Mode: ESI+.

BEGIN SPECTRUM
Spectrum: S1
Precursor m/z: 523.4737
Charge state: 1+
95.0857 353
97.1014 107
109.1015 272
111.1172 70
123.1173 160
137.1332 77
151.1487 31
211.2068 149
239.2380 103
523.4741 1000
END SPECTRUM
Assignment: Composition C33H63O4+; not identified further. Class: Glycerolipids. Estimated probability 0.96. RT = 21.8 min.
Peaks: m/z 95.0857 C7H11+; m/z 97.1014 C7H13+; m/z 109.1015 C8H13+; m/z 111.1172 C8H15+; m/z 123.1173 C9H15+; m/z 137.1332 C10H17+; m/z 151.1487 C11H19+; m/z 211.2068 C14H27O+; m/z 239.2380 C16H31O+; m/z 523.4741 C33H63O4+ (precursor)

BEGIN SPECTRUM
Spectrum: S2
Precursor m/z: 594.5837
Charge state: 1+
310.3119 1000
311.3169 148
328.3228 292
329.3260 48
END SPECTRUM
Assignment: C38H76NO3+; most likely C38H75NO3 as [M+H]+. No structure assigned. Estimated probability 0.99. RT = 24.3 min.
Peaks: m/z 310.3119 C20H40NO+; m/z 328.3228 C20H42NO2+
Ranked candidates for C38H75NO3 [M+H]+: 18% 2-(octadecanoylamino)ethyl octadecanoate, CCCCCCCCCCCCCCCCCC(=O)NCCOC(=O)CCCCCCCCCCCCCCCCC; 3% N-(2-hydroxyethyl)-N-octadecanoyloctadecanamide, CCCCCCCCCCCCCCCCCC(=O)N(CCO)C(=O)CCCCCCCCCCCCCCCCC; 79% not listed

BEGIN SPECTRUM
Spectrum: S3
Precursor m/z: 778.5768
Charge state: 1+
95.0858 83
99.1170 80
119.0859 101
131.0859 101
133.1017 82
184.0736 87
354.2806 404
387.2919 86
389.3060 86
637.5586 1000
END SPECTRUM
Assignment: Composition C45H81NO7P+; not identified further. Class: Glycerophospholipids. Estimated probability 1.00. RT = 21.6 min.
Peaks: m/z 95.0858 C7H11+; m/z 99.1170 C7H15+; m/z 119.0859 C9H11+; m/z 131.0859 C10H11+; m/z 133.1017 C10H13+; m/z 184.0736 C5H15NO4P+; m/z 354.2806 C24H36NO+; m/z 387.2919 C25H39O3+; m/z 389.3060 C25H41O3+; m/z 637.5586 C43H73O3+

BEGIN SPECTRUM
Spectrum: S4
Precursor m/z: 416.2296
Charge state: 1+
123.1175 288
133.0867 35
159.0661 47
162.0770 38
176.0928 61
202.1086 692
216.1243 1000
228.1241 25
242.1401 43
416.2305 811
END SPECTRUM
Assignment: Ion formula probably C20H34NO8+. Estimated probability 0.51. RT = 2.4 min.
Peaks: m/z 123.1175 C9H15+; m/z 159.0661 C7H11O4+; m/z 176.0928 C7H14NO4+; m/z 202.1086 C9H16NO4+; m/z 216.1243 C10H18NO4+; m/z 242.1401 C12H20NO4+; m/z 416.2305 C20H34NO8+ (precursor)

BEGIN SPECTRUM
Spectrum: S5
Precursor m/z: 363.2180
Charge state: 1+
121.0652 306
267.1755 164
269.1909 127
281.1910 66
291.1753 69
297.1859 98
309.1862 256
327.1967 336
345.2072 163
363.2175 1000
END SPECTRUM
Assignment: Neutral formula C21H30O5 ([M+H]+); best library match Hydrocortisone, SMILES CC12CCC(=O)C=C1CCC1C2C(O)CC2(C)C1CCC2(O)C(=O)CO. Belongs to Lipids and lipid-like molecules / Steroids and steroid derivatives. RT = 3.0 min.
Peaks: m/z 121.0652 C8H9O+; m/z 267.1755 C19H23O+; m/z 269.1909 C19H25O+; m/z 281.1910 C20H25O+; m/z 291.1753 C21H23O+; m/z 297.1859 C20H25O2+; m/z 309.1862 C21H25O2+; m/z 327.1967 C21H27O3+; m/z 345.2072 C21H29O4+; m/z 363.2175 C21H31O5+ (precursor)

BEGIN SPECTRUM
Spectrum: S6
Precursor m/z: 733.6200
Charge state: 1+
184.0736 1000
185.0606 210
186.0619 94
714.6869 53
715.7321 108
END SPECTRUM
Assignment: [M+H]+ of SM 36:0;O2, C41H85N2O6P (rule-based lipid annotation). RT = 20.1 min.
Peaks: m/z 184.0736 C5H15NO4P+; m/z 185.0606 C12H9O2+

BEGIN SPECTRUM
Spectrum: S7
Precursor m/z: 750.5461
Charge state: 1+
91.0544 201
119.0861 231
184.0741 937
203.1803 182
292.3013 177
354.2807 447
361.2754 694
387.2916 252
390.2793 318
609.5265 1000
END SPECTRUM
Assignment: Composition C43H77NO7P+; not identified further. Class: Glycerophospholipids. Estimated probability 0.99. RT = 19.8 min.
Peaks: m/z 91.0544 C7H7+; m/z 119.0861 C9H11+; m/z 184.0741 C5H15NO4P+; m/z 203.1803 C15H23+; m/z 292.3013 C20H38N+; m/z 354.2807 C24H36NO+; m/z 361.2754 C23H37O3+; m/z 387.2916 C25H39O3+; m/z 609.5265 C41H69O3+

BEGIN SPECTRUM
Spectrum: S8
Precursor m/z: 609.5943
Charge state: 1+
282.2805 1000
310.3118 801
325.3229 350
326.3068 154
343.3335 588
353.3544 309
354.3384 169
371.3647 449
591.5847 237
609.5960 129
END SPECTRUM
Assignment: C38H77N2O3+; most likely C38H76N2O3 as [M+H]+. No structure assigned. Class: Fatty Acyls. Estimated probability 0.99. RT = 22.2 min.
Peaks: m/z 282.2805 C18H36NO+; m/z 310.3118 C20H40NO+; m/z 325.3229 C20H41N2O+; m/z 326.3068 C20H40NO2+; m/z 343.3335 C20H43N2O2+; m/z 353.3544 C22H45N2O+; m/z 354.3384 C22H44NO2+; m/z 371.3647 C22H47N2O2+; m/z 591.5847 C38H75N2O2+; m/z 609.5960 C38H77N2O3+ (precursor)

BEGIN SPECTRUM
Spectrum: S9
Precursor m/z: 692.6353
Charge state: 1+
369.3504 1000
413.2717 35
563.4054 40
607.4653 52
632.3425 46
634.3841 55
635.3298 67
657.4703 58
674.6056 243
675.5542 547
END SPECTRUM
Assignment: Level 3: CE 20:3 | C47H78O2 | [M+NH4]+. Double-bond position and branching are not determined. RT = 28.5 min

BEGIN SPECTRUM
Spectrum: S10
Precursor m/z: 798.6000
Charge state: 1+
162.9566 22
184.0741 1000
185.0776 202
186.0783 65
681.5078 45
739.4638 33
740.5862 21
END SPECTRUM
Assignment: Composition C45H85NO8P+; not identified further. Class: Glycerophospholipids. Estimated probability 0.99. RT = 19.2 min.
Peaks: m/z 184.0741 C5H15NO4P+

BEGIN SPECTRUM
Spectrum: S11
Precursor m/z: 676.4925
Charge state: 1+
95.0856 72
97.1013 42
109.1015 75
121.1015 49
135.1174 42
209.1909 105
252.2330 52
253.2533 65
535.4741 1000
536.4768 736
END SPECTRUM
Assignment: Lipid: PE 31:1 (C36H70NO8P, [M+H]+). Only the total of carbons and double bonds is known. RT = 17.8 min.
Peaks: m/z 95.0856 C7H11+; m/z 97.1013 C7H13+; m/z 109.1015 C8H13+; m/z 121.1015 C9H13+; m/z 135.1174 C10H15+; m/z 209.1909 C14H25O+; m/z 252.2330 C16H30NO+; m/z 253.2533 C17H33O+; m/z 535.4741 C34H63O4+

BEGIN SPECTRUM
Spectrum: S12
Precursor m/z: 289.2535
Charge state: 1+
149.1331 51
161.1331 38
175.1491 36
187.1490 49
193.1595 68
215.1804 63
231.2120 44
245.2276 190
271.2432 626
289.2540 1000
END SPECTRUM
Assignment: Composition C20H33O+; not identified further. Estimated probability 1.00. RT = 7.3 min.
Peaks: m/z 149.1331 C11H17+; m/z 161.1331 C12H17+; m/z 175.1491 C13H19+; m/z 187.1490 C14H19+; m/z 193.1595 C13H21O+; m/z 215.1804 C16H23+; m/z 231.2120 C17H27+; m/z 245.2276 C18H29+; m/z 271.2432 C20H31+; m/z 289.2540 C20H33O+ (precursor)

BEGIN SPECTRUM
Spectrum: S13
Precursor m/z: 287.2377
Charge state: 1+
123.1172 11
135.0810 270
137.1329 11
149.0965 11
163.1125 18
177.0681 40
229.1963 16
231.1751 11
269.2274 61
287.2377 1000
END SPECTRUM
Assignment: C20H31O+; most likely C20H30O as [M+H]+. No structure assigned. Estimated probability 0.86. RT = 9.8 min.
Peaks: m/z 123.1172 C9H15+; m/z 135.0810 C9H11O+; m/z 137.1329 C10H17+; m/z 149.0965 C10H13O+; m/z 163.1125 C11H15O+; m/z 229.1963 C17H25+; m/z 269.2274 C20H29+; m/z 287.2377 C20H31O+ (precursor)

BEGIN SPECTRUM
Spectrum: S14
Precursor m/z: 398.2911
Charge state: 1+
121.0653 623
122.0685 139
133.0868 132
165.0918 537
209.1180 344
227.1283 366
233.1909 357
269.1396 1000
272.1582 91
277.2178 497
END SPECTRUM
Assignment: Composition C22H40NO5+; not identified further. Estimated probability 0.99. RT = 6.8 min.
Peaks: m/z 121.0653 C8H9O+; m/z 165.0918 C10H13O2+; m/z 209.1180 C12H17O3+; m/z 227.1283 C12H19O4+; m/z 233.1909 C16H25O+; m/z 269.1396 C14H21O5+; m/z 277.2178 C18H29O2+

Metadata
Species: Homo sapiens
Instrument: LTQ Velos ETD
Method: lipidomics LC-MS/MS positive mode
Material: cerebrospinal fluid
Clinical group: reference population (no known metabolic disease)
Data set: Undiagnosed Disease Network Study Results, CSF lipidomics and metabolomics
